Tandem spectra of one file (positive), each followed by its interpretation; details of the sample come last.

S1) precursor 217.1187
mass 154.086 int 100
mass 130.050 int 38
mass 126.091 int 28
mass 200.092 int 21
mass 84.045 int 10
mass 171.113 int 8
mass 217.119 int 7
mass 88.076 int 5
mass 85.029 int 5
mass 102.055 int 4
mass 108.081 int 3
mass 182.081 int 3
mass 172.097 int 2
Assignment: Likely formula C9H16N2O4 ([M+H]+, ion C9H17N2O4+). Estimated probability 0.99. RT 1.4 min.
Ranked candidates for C9H16N2O4 [M+H]+: CC(=O)C(C)NC(CCC(N)=O)C(=O)O (in silico) 0.15; 5-amino-2-morpholin-4-yl-5-oxopentanoic acid, NC(=O)CCC(C(=O)O)N1CCOCC1 0.13; none of these 0.72
Assigned peaks: 84.045 C4H6NO+; 85.029 C4H5O2+; 88.076 C4H10NO+; 102.055 C4H8NO2+; 126.091 C7H12NO+ (loss of C2H5NO3); 130.050 C5H8NO3+ (loss of C4H9NO); 154.086 C8H12NO2+ (loss of CH5NO2); 171.113 C8H15N2O2+ (loss of CH2O2); 200.092 C9H14NO4+ (loss of NH3); 217.119 C9H17N2O4+ precursor

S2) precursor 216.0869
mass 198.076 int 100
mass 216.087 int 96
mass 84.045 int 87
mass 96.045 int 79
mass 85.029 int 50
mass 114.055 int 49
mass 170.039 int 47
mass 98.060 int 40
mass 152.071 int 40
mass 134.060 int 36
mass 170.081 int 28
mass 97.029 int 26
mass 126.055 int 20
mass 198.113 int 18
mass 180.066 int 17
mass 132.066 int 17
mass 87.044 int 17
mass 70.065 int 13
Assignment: The ion is C9H14NO5+. Estimated probability 0.99. RT 1.4 min.
Assigned peaks: 70.065 C4H8N+; 84.045 C4H6NO+; 85.029 C4H5O2+; 87.044 C4H7O2+; 96.045 C5H6NO+; 97.029 C5H5O2+; 98.060 C5H8NO+; 114.055 C5H8NO2+; 126.055 C6H8NO2+ (loss of C3H6O3); 132.066 C5H10NO3+ (loss of C4H4O2); 134.060 C8H8NO+ (loss of CH6O4); 152.071 C8H10NO2+ (loss of CH2O2 + H2O); 170.081 C8H12NO3+ (loss of CH2O2); 180.066 C9H10NO3+ (loss of 2 H2O); 198.076 C9H12NO4+ (loss of H2O); 216.087 C9H14NO5+ precursor

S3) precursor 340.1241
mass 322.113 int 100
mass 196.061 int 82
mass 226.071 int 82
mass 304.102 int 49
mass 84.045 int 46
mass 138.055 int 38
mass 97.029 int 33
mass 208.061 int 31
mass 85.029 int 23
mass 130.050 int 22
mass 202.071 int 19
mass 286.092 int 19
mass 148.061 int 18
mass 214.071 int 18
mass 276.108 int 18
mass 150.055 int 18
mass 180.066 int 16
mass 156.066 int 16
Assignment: Likely formula C12H21NO10 ([M+H]+, ion C12H22NO10+). Estimated probability 1.00. RT 1.4 min.
Ranked candidates for C12H21NO10 [M+H]+: O=CC(NC(CCC(=O)O)C(=O)O)C(O)C(O)C(O)C(O)CO (in silico) 0.09; O=C(O)CCC(NCC(=O)C(O)C(O)C(O)C(O)CO)C(=O)O (in silico) 0.03; none of these 0.88
Assigned peaks: 84.045 C4H6NO+; 85.029 C4H5O2+; 97.029 C5H5O2+; 130.050 C5H8NO3+; 138.055 C7H8NO2+; 148.061 C5H10NO4+; 150.055 C8H8NO2+; 156.066 C7H10NO3+; 180.066 C9H10NO3+; 196.061 C9H10NO4+; 202.071 C8H12NO5+; 208.061 C10H10NO4+; 214.071 C9H12NO5+; 226.071 C10H12NO5+; 276.108 C11H18NO7+ (loss of CH2O2 + H2O); 286.092 C12H16NO7+ (loss of 3 H2O); 304.102 C12H18NO8+ (loss of 2 H2O); 322.113 C12H20NO9+ (loss of H2O)

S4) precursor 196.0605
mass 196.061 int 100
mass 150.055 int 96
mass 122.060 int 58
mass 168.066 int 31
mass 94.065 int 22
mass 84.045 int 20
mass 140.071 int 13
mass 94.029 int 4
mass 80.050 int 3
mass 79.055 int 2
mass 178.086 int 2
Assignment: The ion is C9H10NO4+. Estimated probability 1.00. RT 1.5 min.
Assigned peaks: 84.045 C4H6NO+; 94.029 C5H4NO+; 94.065 C6H8N+; 122.060 C7H8NO+ (loss of C2H2O3); 140.071 C7H10NO2+ (loss of C2O2); 150.055 C8H8NO2+ (loss of CH2O2); 168.066 C8H10NO3+ (loss of CO); 196.061 C9H10NO4+ precursor

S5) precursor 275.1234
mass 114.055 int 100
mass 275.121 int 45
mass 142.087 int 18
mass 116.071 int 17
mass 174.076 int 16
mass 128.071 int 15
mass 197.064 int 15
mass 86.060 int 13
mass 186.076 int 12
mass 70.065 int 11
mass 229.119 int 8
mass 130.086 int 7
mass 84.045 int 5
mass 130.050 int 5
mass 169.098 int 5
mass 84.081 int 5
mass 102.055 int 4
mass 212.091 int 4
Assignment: Likely formula C11H18N2O6 ([M+H]+, ion C11H19N2O6+). Estimated probability 0.97. RT 1.5 min.
Assigned peaks: 70.065 C4H8N+; 84.045 C4H6NO+; 84.081 C5H10N+; 86.060 C4H8NO+; 102.055 C4H8NO2+; 114.055 C5H8NO2+; 116.071 C5H10NO2+; 128.071 C6H10NO2+; 130.050 C5H8NO3+; 130.086 C6H12NO2+; 142.087 C7H12NO2+; 169.098 C8H13N2O2+; 174.076 C7H12NO4+; 186.076 C8H12NO4+ (loss of C3H7NO2); 229.119 C10H17N2O4+ (loss of CH2O2); 275.121 C11H19N2O6+ precursor

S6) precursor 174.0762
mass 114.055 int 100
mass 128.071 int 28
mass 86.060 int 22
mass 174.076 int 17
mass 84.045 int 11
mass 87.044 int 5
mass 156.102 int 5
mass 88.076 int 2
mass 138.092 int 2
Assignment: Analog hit: N-acetyl-dl-glutamic acid | CC(=O)NC(CCC(=O)O)C(=O)O | [M+H]+ | delta -15.9949 | -O. That gives C7H11NO4 ([M+H]+). Probably one oxygen fewer (a deoxy form); the site is not known. Treat the relationship as a lead only. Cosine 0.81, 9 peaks. Co-elutes with S5, which gives this ion as a fragment: possibly formed in the source. RT 1.5 min.
Assigned peaks: 84.045 C4H6NO+ (loss of C3H6O3); 86.060 C4H8NO+ (loss of C3H4O3); 114.055 C5H8NO2+ (loss of C2H4O2); 128.071 C6H10NO2+ (loss of CH2O2); 174.076 C7H12NO4+ precursor

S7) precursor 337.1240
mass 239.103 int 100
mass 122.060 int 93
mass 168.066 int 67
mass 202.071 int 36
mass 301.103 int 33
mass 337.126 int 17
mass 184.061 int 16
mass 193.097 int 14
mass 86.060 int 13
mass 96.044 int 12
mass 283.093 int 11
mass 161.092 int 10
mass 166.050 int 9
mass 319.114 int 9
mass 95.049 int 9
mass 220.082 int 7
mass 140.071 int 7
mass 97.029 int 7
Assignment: Likely formula C12H20N2O9 ([M+H]+, ion C12H21N2O9+). Estimated probability 0.96. RT 1.5 min.
Ranked candidates for C12H20N2O9 [M+H]+: CC(NC(=O)C(C)NC(=O)C1OC(O)C(O)C(O)C1O)C(=O)O (in silico) 0.13; CC(NC(=O)C(C)NC1C(O)OC(C(=O)O)C(O)C1O)C(=O)O (in silico) 0.04; none of these 0.83
Assigned peaks: 86.060 C4H8NO+; 95.049 C6H7O+; 96.044 C5H6NO+; 97.029 C5H5O2+; 122.060 C7H8NO+; 140.071 C7H10NO2+; 161.092 C6H13N2O3+; 166.050 C8H8NO3+; 168.066 C8H10NO3+; 184.061 C8H10NO4+; 193.097 C10H13N2O2+; 202.071 C8H12NO5+; 220.082 C8H14NO6+; 239.103 C11H15N2O4+ (loss of CH6O5); 283.093 C12H15N2O6+ (loss of 3 H2O); 301.103 C12H17N2O7+ (loss of 2 H2O); 319.114 C12H19N2O8+ (loss of H2O); 337.126 C12H21N2O9+ precursor

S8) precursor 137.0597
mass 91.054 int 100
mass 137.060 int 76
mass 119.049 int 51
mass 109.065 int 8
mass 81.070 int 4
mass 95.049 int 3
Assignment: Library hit: Phenylacetic acid; C8H8O2; [M+H]+; O=C(O)Cc1ccccc1. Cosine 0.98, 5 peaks. RT 1.5 min.
Assigned peaks: 81.070 C6H9+ (loss of C2O2); 91.054 C7H7+ benzyl/tropylium; 95.049 C6H7O+ (loss of C2H2O); 109.065 C7H9O+ (loss of CO); 119.049 C8H7O+ (loss of H2O); 137.060 C8H9O2+ precursor

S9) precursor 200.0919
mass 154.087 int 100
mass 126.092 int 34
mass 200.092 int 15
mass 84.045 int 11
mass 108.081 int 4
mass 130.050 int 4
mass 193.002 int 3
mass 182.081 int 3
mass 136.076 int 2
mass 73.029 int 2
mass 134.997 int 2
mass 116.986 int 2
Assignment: The ion is C9H14NO4+. Estimated probability 1.00. RT 1.5 min.
Assigned peaks: 84.045 C4H6NO+; 108.081 C7H10N+ (loss of C2H4O4); 126.092 C7H12NO+ (loss of C2H2O3); 154.087 C8H12NO2+ (loss of CH2O2); 200.092 C9H14NO4+ precursor

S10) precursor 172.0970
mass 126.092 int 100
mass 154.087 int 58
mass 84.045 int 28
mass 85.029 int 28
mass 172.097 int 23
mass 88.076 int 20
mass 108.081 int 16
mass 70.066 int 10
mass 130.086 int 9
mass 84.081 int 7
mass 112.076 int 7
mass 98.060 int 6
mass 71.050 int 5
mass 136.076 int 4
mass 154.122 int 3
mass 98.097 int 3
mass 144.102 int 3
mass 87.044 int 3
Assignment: Level 3: related to the [M+H]+ ion of a known compound, CCCNC(CCC(=O)O)C(=O)O, with -H2O (-18.0106 Da). Ion formula C8H14NO3+. The scaffold is a hypothesis. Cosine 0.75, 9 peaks. RT 1.6 min.
Assigned peaks: 84.045 C4H6NO+ (loss of C4H8O2); 85.029 C4H5O2+ (loss of C4H9NO); 98.097 C6H12N+ (loss of C2H2O3); 108.081 C7H10N+ (loss of CH2O2 + H2O); 112.076 C6H10NO+ (loss of C2H4O2); 126.092 C7H12NO+ (loss of CH2O2); 130.086 C6H12NO2+ (loss of C2H2O); 144.102 C7H14NO2+ (loss of CO); 154.087 C8H12NO2+ (loss of H2O); 172.097 C8H14NO3+ precursor

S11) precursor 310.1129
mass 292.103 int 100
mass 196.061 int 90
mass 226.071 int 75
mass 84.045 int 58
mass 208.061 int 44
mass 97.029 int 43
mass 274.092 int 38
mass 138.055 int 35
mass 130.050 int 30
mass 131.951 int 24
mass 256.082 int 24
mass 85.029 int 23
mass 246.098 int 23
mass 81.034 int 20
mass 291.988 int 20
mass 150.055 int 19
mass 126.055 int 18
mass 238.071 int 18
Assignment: Likely formula C11H19NO9 ([M+H]+, ion C11H20NO9+). Estimated probability 0.95. RT 1.6 min.
Ranked candidates for C11H19NO9 [M+H]+: O=CC(NC(CCC(=O)O)C(=O)O)C(O)C(O)C(O)CO 0.08; 4-amino-6,8,9,10,11-pentahydroxy-5,7-dioxoundecanoic acid, NC(CCC(=O)O)C(=O)C(O)C(=O)C(O)C(O)C(O)CO 0.05; none of these 0.87
Assigned peaks: 81.034 C5H5O+; 84.045 C4H6NO+; 85.029 C4H5O2+; 97.029 C5H5O2+; 126.055 C6H8NO2+; 130.050 C5H8NO3+; 138.055 C7H8NO2+; 150.055 C8H8NO2+; 196.061 C9H10NO4+; 208.061 C10H10NO4+; 226.071 C10H12NO5+ (loss of CH8O4); 238.071 C11H12NO5+ (loss of H8O4); 246.098 C10H16NO6+ (loss of CH2O2 + H2O); 256.082 C11H14NO6+ (loss of 3 H2O); 274.092 C11H16NO7+ (loss of 2 H2O); 292.103 C11H18NO8+ (loss of H2O)

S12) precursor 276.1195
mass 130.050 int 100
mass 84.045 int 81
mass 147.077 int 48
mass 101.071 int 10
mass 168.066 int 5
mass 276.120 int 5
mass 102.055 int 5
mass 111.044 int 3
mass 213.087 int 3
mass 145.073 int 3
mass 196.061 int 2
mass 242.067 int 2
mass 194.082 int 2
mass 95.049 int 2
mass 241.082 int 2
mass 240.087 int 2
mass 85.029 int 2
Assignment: The ion is C10H18N3O6+. Estimated probability 1.00. RT 1.6 min.
Assigned peaks: 84.045 C4H6NO+; 101.071 C4H9N2O+; 102.055 C4H8NO2+; 130.050 C5H8NO3+; 147.077 C5H11N2O3+; 168.066 C8H10NO3+; 276.120 C10H18N3O6+ precursor

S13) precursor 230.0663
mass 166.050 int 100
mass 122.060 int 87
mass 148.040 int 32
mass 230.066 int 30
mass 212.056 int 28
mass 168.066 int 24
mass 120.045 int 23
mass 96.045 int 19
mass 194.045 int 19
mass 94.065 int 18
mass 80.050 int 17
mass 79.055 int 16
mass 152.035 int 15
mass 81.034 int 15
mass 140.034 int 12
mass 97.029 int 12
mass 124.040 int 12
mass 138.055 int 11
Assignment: The ion is C9H12NO6+. Estimated probability 1.00. RT 1.6 min.
Assigned peaks: 79.055 C6H7+; 80.050 C5H6N+; 81.034 C5H5O+; 94.065 C6H8N+; 96.045 C5H6NO+; 97.029 C5H5O2+; 120.045 C7H6NO+; 122.060 C7H8NO+; 124.040 C6H6NO2+; 138.055 C7H8NO2+ (loss of C2H4O4); 140.034 C6H6NO3+ (loss of C3H6O3); 148.040 C8H6NO2+ (loss of CH6O4); 152.035 C7H6NO3+ (loss of C2H6O3); 166.050 C8H8NO3+ (loss of CH2O2 + H2O); 168.066 C8H10NO3+ (loss of CH2O3); 194.045 C9H8NO4+ (loss of 2 H2O); 212.056 C9H10NO5+ (loss of H2O); 230.066 C9H12NO6+ precursor

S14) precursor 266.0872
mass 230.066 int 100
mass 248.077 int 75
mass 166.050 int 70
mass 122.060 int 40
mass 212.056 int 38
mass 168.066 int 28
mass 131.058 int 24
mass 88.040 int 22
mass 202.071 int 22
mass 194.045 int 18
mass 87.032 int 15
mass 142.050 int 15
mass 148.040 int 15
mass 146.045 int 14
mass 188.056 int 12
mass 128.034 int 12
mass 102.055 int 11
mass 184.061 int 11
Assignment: Likely formula C9H15NO8 ([M+H]+, ion C9H16NO8+). Estimated probability 0.99. RT 1.6 min.
Ranked candidates for C9H15NO8 [M+H]+: O=C(O)CC(NCC(=O)C(O)C(O)CO)C(=O)O (in silico) 0.14; O=C(O)CC(NCC1(O)OCC(O)C1O)C(=O)O (in silico) 0.03; none of these 0.83
Assigned peaks: 88.040 C3H6NO2+; 102.055 C4H8NO2+; 122.060 C7H8NO+; 128.034 C5H6NO3+; 142.050 C6H8NO3+; 146.045 C5H8NO4+; 148.040 C8H6NO2+; 166.050 C8H8NO3+; 168.066 C8H10NO3+ (loss of CH6O5); 184.061 C8H10NO4+ (loss of CH6O4); 188.056 C7H10NO5+ (loss of C2H6O3); 194.045 C9H8NO4+ (loss of H8O4); 202.071 C8H12NO5+ (loss of CH2O2 + H2O); 212.056 C9H10NO5+ (loss of 3 H2O); 230.066 C9H12NO6+ (loss of 2 H2O); 248.077 C9H14NO7+ (loss of H2O)

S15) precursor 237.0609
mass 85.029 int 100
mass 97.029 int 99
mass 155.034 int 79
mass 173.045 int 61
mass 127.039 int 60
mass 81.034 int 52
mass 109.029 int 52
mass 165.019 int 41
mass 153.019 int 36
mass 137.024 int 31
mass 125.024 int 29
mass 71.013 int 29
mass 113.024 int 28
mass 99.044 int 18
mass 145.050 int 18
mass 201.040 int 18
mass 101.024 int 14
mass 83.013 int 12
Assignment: The ion is C8H13O8+. Estimated probability 1.00. RT 1.6 min.
Assigned peaks: 71.013 C3H3O2+; 81.034 C5H5O+; 83.013 C4H3O2+; 85.029 C4H5O2+; 97.029 C5H5O2+; 99.044 C5H7O2+; 101.024 C4H5O3+; 109.029 C6H5O2+; 113.024 C5H5O3+; 125.024 C6H5O3+; 127.039 C6H7O3+; 137.024 C7H5O3+; 145.050 C6H9O4+ (loss of C2H4O4); 153.019 C7H5O4+ (loss of CH8O4); 155.034 C7H7O4+ (loss of CH6O4); 165.019 C8H5O4+ (loss of H8O4); 173.045 C7H9O5+ (loss of CH2O2 + H2O); 201.040 C8H9O6+ (loss of 2 H2O)

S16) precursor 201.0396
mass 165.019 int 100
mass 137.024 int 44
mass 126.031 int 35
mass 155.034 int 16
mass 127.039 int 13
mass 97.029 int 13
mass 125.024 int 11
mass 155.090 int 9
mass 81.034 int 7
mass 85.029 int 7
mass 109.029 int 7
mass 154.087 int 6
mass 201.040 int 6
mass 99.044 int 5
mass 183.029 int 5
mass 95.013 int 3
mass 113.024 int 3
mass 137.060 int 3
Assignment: The ion is C8H9O6+. Estimated probability 1.00. Co-elutes with S15, which gives this ion as a fragment: possibly formed in the source. RT 1.6 min.
Assigned peaks: 81.034 C5H5O+; 85.029 C4H5O2+; 97.029 C5H5O2+; 99.044 C5H7O2+; 109.029 C6H5O2+ (loss of C2H4O4); 125.024 C6H5O3+ (loss of C2H4O3); 126.031 C6H6O3+•; 127.039 C6H7O3+ (loss of C2H2O3); 137.024 C7H5O3+ (loss of CH2O2 + H2O); 155.034 C7H7O4+ (loss of CH2O2); 165.019 C8H5O4+ (loss of 2 H2O); 183.029 C8H7O5+ (loss of H2O); 201.040 C8H9O6+ precursor

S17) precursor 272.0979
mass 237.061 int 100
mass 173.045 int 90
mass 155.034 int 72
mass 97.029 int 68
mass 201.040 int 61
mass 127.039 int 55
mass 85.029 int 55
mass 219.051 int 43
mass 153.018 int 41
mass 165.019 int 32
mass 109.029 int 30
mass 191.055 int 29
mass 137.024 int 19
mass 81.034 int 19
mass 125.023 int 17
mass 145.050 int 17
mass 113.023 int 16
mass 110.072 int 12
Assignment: Likely formula C8H14O9 ([M+NH4]+, ion C8H18NO9+). Estimated probability 1.00. RT 1.6 min.
Assigned peaks: 81.034 C5H5O+; 85.029 C4H5O2+; 97.029 C5H5O2+; 109.029 C6H5O2+; 113.023 C5H5O3+; 125.023 C6H5O3+; 127.039 C6H7O3+; 137.024 C7H5O3+; 145.050 C6H9O4+; 153.018 C7H5O4+; 155.034 C7H7O4+; 173.045 C7H9O5+ (loss of CH9NO4); 191.055 C7H11O6+ (loss of CH7NO3); 201.040 C8H9O6+ (loss of H9NO3); 219.051 C8H11O7+ (loss of 2 H2O + NH3); 237.061 C8H13O8+ (loss of H2O + NH3)

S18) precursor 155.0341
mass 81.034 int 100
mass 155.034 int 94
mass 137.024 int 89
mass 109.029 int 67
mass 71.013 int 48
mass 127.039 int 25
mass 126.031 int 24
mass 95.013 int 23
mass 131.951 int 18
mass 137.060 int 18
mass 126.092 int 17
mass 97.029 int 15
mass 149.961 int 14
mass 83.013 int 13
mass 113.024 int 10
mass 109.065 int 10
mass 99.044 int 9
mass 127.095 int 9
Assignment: The ion is C7H7O4+. May be an in-source fragment. Estimated probability 0.99. Co-elutes with S15, which gives this ion as a fragment: possibly formed in the source. RT 1.6 min.
Assigned peaks: 71.013 C3H3O2+ (loss of C4H4O2); 81.034 C5H5O+ (loss of C2H2O3); 83.013 C4H3O2+ (loss of C3H4O2); 95.013 C5H3O2+ (loss of C2H4O2); 97.029 C5H5O2+ (loss of C2H2O2); 99.044 C5H7O2+ (loss of C2O2); 109.029 C6H5O2+ (loss of CH2O2); 113.024 C5H5O3+ (loss of C2H2O); 126.031 C6H6O3+•; 127.039 C6H7O3+ (loss of CO); 137.024 C7H5O3+ (loss of H2O); 155.034 C7H7O4+ precursor

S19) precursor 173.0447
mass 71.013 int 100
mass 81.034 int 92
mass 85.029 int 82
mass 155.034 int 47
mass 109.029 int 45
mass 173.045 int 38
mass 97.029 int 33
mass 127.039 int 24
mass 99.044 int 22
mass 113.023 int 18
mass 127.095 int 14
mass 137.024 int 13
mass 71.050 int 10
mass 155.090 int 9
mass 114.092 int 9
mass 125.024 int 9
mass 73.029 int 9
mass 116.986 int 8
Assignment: The ion is C7H9O5+. Estimated probability 0.99. Possibly an in-source product of S15. RT 1.6 min.
Assigned peaks: 71.013 C3H3O2+; 71.050 C4H7O+; 73.029 C3H5O2+; 81.034 C5H5O+ (loss of C2H4O4); 85.029 C4H5O2+ (loss of C3H4O3); 97.029 C5H5O2+ (loss of C2H4O3); 99.044 C5H7O2+ (loss of C2H2O3); 109.029 C6H5O2+ (loss of CH2O2 + H2O); 113.023 C5H5O3+ (loss of C2H4O2); 125.024 C6H5O3+ (loss of CH4O2); 127.039 C6H7O3+ (loss of CH2O2); 137.024 C7H5O3+ (loss of 2 H2O); 155.034 C7H7O4+ (loss of H2O); 173.045 C7H9O5+ precursor

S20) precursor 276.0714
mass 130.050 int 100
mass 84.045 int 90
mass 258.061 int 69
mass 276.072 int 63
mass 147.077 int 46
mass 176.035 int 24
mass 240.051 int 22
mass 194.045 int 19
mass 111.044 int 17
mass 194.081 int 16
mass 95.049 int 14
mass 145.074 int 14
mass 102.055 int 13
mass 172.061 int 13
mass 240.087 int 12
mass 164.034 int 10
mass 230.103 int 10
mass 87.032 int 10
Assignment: Tentative composition C10H14NO8+. Estimated probability 0.78. RT 1.6 min.
Assigned peaks: 84.045 C4H6NO+; 95.049 C6H7O+; 102.055 C4H8NO2+; 111.044 C6H7O2+; 130.050 C5H8NO3+; 164.034 C8H6NO3+; 172.061 C7H10NO4+; 176.035 C9H6NO3+; 194.045 C9H8NO4+ (loss of CH6O4); 240.051 C10H10NO6+ (loss of 2 H2O); 258.061 C10H12NO7+ (loss of H2O); 276.072 C10H14NO8+ precursor

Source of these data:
Organism or sample type: Solanum lycopersicum
Acquired on: Q Exactive
Preparation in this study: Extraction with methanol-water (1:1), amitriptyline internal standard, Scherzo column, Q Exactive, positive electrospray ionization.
Material: Core
Extract: methanol-water (1:1)
Method: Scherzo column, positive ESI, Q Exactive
Study: Tomato Endophyte Positive Mode
